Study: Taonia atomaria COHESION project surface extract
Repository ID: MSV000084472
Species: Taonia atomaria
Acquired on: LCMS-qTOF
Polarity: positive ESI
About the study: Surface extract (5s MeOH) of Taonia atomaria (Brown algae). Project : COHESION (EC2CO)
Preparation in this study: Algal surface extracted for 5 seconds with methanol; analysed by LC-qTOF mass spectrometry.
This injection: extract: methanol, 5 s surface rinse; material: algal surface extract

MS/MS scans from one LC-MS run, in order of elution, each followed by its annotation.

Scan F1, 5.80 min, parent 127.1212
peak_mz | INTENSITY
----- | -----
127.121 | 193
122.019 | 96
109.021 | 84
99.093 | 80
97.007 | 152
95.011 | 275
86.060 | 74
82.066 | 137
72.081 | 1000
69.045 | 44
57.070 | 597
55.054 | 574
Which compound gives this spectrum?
Ion C7H15N2+, likely [M+H]+ of C7H14N2; structure open.
Possible structures for C7H14N2 [M+H]+ (probability): N'-butyl-N-ethylmethanediimine, CCCCN=C=NCC: 0.06 | CCN=C=NCC(C)C (in silico): 0.06 | N-butan-2-ylidene-N'-ethylmethanimidamide, CCN=CN=C(C)CC: 0.03 | N'-tert-butyl-N-ethylmethanediimine, CCN=C=NC(C)(C)C: 0.03 | not listed: 0.82
Peak assignments: 82.066 = C5H8N+ loss of C2H7N | 72.081 = C4H10N+ loss of C3H5N | 69.045 = C3H5N2+ loss of C4H10 | 57.070 = C4H9+ loss of C3H6N2 | 55.054 = C4H7+ loss of C3H8N2

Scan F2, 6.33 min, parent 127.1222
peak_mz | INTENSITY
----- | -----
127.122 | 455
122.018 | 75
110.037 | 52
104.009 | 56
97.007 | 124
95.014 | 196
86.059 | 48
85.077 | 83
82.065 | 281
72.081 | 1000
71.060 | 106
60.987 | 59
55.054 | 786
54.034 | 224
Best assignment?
The ion is C7H15N2+.
Peak assignments: 127.122 = precursor | 82.065 = C5H8N+ loss of C2H7N | 72.081 = C4H10N+ loss of C3H5N | 71.060 = C3H7N2+ loss of C4H8 | 55.054 = C4H7+ loss of C3H8N2 | 54.034 = C3H4N+ loss of C4H11N

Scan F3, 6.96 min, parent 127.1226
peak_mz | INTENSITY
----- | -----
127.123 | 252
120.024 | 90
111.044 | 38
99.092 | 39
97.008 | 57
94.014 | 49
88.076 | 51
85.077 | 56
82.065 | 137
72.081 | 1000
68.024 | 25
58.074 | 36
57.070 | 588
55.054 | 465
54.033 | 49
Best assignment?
Ion C7H15N2+, likely [M+H]+ of C7H14N2; structure open.
Possible structures for C7H14N2 [M+H]+ (probability): N'-butyl-N-ethylmethanediimine, CCCCN=C=NCC: 0.06 | CCN=C=NCC(C)C (in silico): 0.06 | N-butan-2-ylidene-N'-ethylmethanimidamide, CCN=CN=C(C)CC: 0.03 | N'-tert-butyl-N-ethylmethanediimine, CCN=C=NC(C)(C)C: 0.03 | not listed: 0.82
Peak assignments: 127.123 = precursor | 82.065 = C5H8N+ loss of C2H7N | 72.081 = C4H10N+ loss of C3H5N | 57.070 = C4H9+ loss of C3H6N2 | 55.054 = C4H7+ loss of C3H8N2 | 54.033 = C3H4N+ loss of C4H11N
